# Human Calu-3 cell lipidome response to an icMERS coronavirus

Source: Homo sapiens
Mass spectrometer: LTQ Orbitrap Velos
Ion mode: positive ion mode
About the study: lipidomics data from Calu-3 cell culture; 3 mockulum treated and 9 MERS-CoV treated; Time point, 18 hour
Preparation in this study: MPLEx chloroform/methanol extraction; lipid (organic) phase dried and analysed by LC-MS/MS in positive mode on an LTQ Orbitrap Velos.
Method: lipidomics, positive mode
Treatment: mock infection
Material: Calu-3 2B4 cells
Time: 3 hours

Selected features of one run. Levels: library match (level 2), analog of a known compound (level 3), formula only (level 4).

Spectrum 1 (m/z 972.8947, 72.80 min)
- 95.085(238) [C7H11+]
- 97.101(153) [C7H13+]
- 109.101(137) [C8H13+]
- 265.253(237) [C18H33O+]
- 589.519(243) [C38H69O4+]
- 603.533(306) [C39H71O4+]
- 617.550(167) [C40H73O4+]
- 659.598(209) [C43H79O4+]
- 673.613(1000) [C44H81O4+]
- 687.629(201) [C45H83O4+]
Interpretation: Level 3: TG 59:3 | C62H114O6 | [M+NH4]+. Sum composition; the individual chains are not resolved.

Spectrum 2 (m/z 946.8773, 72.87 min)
- 95.085(271) [C7H11+]
- 109.101(234) [C8H13+]
- 577.519(272) [C37H69O4+]
- 591.535(201) [C38H71O4+]
- 605.551(205) [C39H73O4+]
- 633.582(273) [C41H77O4+]
- 645.582(375) [C42H77O4+]
- 647.597(1000) [C42H79O4+]
- 661.615(237)
- 673.613(479) [C44H81O4+]
Interpretation: triacylglycerol; TG 57:2; C60H112O6; [M+NH4]+.

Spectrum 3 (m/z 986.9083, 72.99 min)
- 95.085(131) [C7H11+]
- 97.101(88) [C7H13+]
- 109.101(91) [C8H13+]
- 121.101(86) [C9H13+]
- 265.253(162) [C18H33O+]
- 349.346(87) [C24H45O+]
- 603.534(477) [C39H71O4+]
- 631.565(76) [C41H75O4+]
- 659.598(111) [C43H79O4+]
- 687.628(1000) [C45H83O4+]
Interpretation: [M+NH4]+ of TG 60:3, C63H116O6 (rule-based lipid annotation).

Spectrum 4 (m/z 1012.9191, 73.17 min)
- 95.085(334) [C7H11+]
- 109.101(252) [C8H13+]
- 265.252(205) [C18H33O+]
- 601.518(254) [C39H69O4+]
- 603.534(382) [C39H71O4+]
- 629.550(370) [C41H73O4+]
- 685.612(205) [C45H81O4+]
- 687.628(210) [C45H83O4+]
- 713.644(1000) [C47H85O4+]
- 715.659(294) [C47H87O4+]
Interpretation: Ion C65H122NO6+, likely [M+NH4]+ of C65H118O6; structure open. Estimated probability 0.99.

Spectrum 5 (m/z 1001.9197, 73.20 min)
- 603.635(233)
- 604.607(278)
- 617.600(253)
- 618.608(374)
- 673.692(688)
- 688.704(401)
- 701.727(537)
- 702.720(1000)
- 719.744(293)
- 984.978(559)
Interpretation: Unassigned.

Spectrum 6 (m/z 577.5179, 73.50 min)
- 93.069(144) [C7H9+]
- 95.085(1000) [C7H11+]
- 97.101(381) [C7H13+]
- 109.101(651) [C8H13+]
- 111.117(144) [C8H15+]
- 121.101(362) [C9H13+]
- 123.117(278) [C9H15+]
- 135.117(344) [C10H15+]
- 149.132(169) [C11H17+]
- 577.518(249) [C37H69O4+ (precursor)]
Interpretation: The ion is C37H69O4+. Class: Glycerolipids. Estimated probability 1.00.

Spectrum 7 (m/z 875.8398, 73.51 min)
- 95.085(98) [C7H11+]
- 97.101(336) [C7H13+]
- 109.101(88) [C8H13+]
- 111.117(193) [C8H15+]
- 184.074(74)
- 229.216(363) [C14H29O2+]
- 257.247(1000) [C16H33O2+]
- 285.279(109) [C18H37O2+]
- 313.309(71) [C20H41O2+]
- 619.602(84) [C41H79O3+]
Interpretation: Ion C57H111O5+, likely [M+H]+ of C57H110O5; structure open. Class: Glycerolipids. Estimated probability 0.94.

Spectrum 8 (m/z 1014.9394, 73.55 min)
- 95.085(177) [C7H11+]
- 97.101(109) [C7H13+]
- 109.101(119) [C8H13+]
- 135.117(107) [C10H15+]
- 265.252(176) [C18H33O+]
- 377.378(102) [C26H49O+]
- 603.534(438) [C39H71O4+]
- 631.566(278) [C41H75O4+]
- 687.627(277) [C45H83O4+]
- 715.659(1000) [C47H87O4+]
Interpretation: triacylglycerol; TG 62:3; C65H120O6; [M+NH4]+.

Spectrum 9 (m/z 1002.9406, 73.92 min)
- 95.085(1000) [C7H11+]
- 97.101(459) [C7H13+]
- 109.101(775) [C8H13+]
- 111.117(267) [C8H15+]
- 121.101(523) [C9H13+]
- 123.117(281) [C9H15+]
- 135.117(321) [C10H15+]
- 311.235(274)
- 704.659(557)
- 768.538(228)
Interpretation: Ion formula probably C64H124NO6+.

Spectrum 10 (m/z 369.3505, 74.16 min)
- 109.101(66) [C8H13+]
- 135.117(108) [C10H15+]
- 147.117(143) [C11H15+]
- 149.132(54) [C11H17+]
- 161.132(139) [C12H17+]
- 175.148(72) [C13H19+]
- 215.179(57) [C16H23+]
- 243.210(65) [C18H27+]
- 259.242(62) [C19H31+]
- 369.351(1000) [C27H45+ (precursor)]
Interpretation: The ion is C27H45+. Class: Steroids and steroid derivatives. Estimated probability 1.00.

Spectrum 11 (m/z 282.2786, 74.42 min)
- 95.085(77) [C7H11+]
- 97.101(128) [C7H13+]
- 111.117(96) [C8H15+]
- 114.091(108) [C6H12NO+]
- 128.107(90) [C7H14NO+]
- 135.117(110) [C10H15+]
- 149.132(97) [C11H17+]
- 247.242(354) [C18H31+ loss of H2O + NH3]
- 265.252(302) [C18H33O+ loss of NH3]
- 282.279(1000) [C18H36NO+ (precursor)]
Interpretation: C18H35NO, seen as [M+H]+: FA 18:1 amide. Double-bond position and branching are not determined. (fatty acid amide)

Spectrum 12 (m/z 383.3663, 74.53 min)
- 95.085(47) [C7H11+]
- 163.148(45) [C12H19+]
- 175.148(61) [C13H19+]
- 189.164(80) [C14H21+]
- 271.242(62) [C20H31+]
- 287.273(43) [C21H35+ loss of C7H12]
- 301.289(189) [C22H37+ loss of C6H10]
- 313.289(125) [C23H37+ loss of C5H10]
- 327.078(111)
- 383.367(1000) [C28H47+ (precursor)]
Interpretation: The ion is C28H47+. Class: Steroids and steroid derivatives. Estimated probability 0.95.
